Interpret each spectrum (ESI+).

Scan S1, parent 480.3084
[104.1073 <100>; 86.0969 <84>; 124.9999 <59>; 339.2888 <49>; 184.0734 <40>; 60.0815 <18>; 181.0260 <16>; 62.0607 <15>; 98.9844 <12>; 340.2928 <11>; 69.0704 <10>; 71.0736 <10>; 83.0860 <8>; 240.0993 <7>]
Ion formula C23H47NO7P+; adduct and structure open. Class: Glycerophospholipids. RT = 3.0 min.
Peak assignments: m/z 339.2888 C21H39O3+ | m/z 240.0993 C8H19NO5P+ | m/z 184.0734 C5H15NO4P+ | m/z 181.0260 C5H10O5P+ | m/z 124.9999 C2H6O4P+ | m/z 104.1073 C5H14NO+ | m/z 98.9844 H4O4P+ | m/z 86.0969 C5H12N+ | m/z 83.0860 C6H11+ | m/z 69.0704 C5H9+ | m/z 62.0607 C2H8NO+ | m/z 60.0815 C3H10N+

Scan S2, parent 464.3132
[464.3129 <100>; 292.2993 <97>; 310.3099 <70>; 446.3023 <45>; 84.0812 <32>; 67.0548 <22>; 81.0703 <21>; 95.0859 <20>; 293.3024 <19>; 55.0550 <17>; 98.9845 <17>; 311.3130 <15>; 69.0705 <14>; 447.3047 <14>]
Ion formula C23H47NO6P+; adduct and structure open. Class: Glycerophospholipids. RT = 3.0 min.
Peak assignments: m/z 464.3129 C23H47NO6P+ precursor | m/z 446.3023 C23H45NO5P+ (H2O lost) | m/z 310.3099 C20H40NO+ | m/z 292.2993 C20H38N+ | m/z 98.9845 H4O4P+ | m/z 95.0859 C7H11+ | m/z 84.0812 C5H10N+ | m/z 81.0703 C6H9+ | m/z 69.0705 C5H9+ | m/z 67.0548 C5H7+ | m/z 55.0550 C4H7+

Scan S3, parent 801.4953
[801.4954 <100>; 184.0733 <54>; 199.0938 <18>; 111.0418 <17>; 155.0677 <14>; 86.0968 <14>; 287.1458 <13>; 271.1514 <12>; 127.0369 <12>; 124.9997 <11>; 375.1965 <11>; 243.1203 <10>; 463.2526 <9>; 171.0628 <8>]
No confident match or formula. RT = 3.0 min

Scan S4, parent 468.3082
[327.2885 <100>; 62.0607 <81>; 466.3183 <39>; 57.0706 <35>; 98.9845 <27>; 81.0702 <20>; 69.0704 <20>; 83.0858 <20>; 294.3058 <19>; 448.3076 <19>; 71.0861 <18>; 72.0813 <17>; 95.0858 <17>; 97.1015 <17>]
Ion formula C22H47NO7P+; adduct and structure open. Class: Glycerophospholipids. RT = 3.0 min.
Peak assignments: m/z 327.2885 C20H39O3+ | m/z 98.9845 H4O4P+ | m/z 97.1015 C7H13+ | m/z 95.0858 C7H11+ | m/z 83.0858 C6H11+ | m/z 81.0702 C6H9+ | m/z 72.0813 C4H10N+ | m/z 71.0861 C5H11+ | m/z 69.0704 C5H9+ | m/z 62.0607 C2H8NO+ | m/z 57.0706 C4H9+

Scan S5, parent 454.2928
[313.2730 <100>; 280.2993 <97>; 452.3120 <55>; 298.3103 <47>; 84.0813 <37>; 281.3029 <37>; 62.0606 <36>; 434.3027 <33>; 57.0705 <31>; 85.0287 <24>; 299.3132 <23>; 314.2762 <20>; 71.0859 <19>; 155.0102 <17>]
Level 3: LPE 16:0 | C21H44NO7P | [M+H]+. RT = 3.0 min.
Peak assignments: m/z 313.2730 C19H37O3+ | m/z 298.3103 C19H40NO+ | m/z 280.2993 C19H38N+ | m/z 155.0102 C3H8O5P+ | m/z 85.0287 C4H5O2+ | m/z 84.0813 C5H10N+ | m/z 71.0859 C5H11+ | m/z 62.0606 C2H8NO+ | m/z 57.0705 C4H9+

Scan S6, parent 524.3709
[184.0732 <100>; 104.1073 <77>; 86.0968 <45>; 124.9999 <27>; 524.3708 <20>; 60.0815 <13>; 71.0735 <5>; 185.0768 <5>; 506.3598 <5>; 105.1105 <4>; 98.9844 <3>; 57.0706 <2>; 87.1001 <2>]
Lipid: LPC 18:0 (C26H54NO7P, [M+H]+). RT = 3.0 min.
Peak assignments: m/z 524.3708 C26H55NO7P+ precursor | m/z 506.3598 C26H53NO6P+ (H2O lost) | m/z 184.0732 C5H15NO4P+ | m/z 124.9999 C2H6O4P+ | m/z 104.1073 C5H14NO+ | m/z 86.0968 C5H12N+ | m/z 60.0815 C3H10N+

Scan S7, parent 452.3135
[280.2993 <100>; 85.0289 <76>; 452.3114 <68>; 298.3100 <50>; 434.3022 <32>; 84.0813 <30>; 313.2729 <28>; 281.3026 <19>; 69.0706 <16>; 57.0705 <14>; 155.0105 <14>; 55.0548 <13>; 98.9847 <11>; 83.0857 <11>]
Not annotated. RT = 3.0 min

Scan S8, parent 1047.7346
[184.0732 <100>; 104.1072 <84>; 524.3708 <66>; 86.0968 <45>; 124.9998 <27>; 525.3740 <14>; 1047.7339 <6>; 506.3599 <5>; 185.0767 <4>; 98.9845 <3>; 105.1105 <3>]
Ion formula C52H109N2O14P2+; adduct and structure open. Class: Glycerophospholipids. RT = 3.0 min.
Peak assignments: m/z 1047.7339 C52H109N2O14P2+ precursor | m/z 506.3599 C26H53NO6P+ | m/z 184.0732 C5H15NO4P+ | m/z 124.9998 C2H6O4P+ | m/z 104.1072 C5H14NO+ | m/z 86.0968 C5H12N+

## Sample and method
Organism: Mus musculus
MS platform: Q Exactive Plus
Health: uninfected
Intestine segment position: B
Time: 10 days of treatment
Treatment: none (uninfected)
Material: large intestine tissue
Project: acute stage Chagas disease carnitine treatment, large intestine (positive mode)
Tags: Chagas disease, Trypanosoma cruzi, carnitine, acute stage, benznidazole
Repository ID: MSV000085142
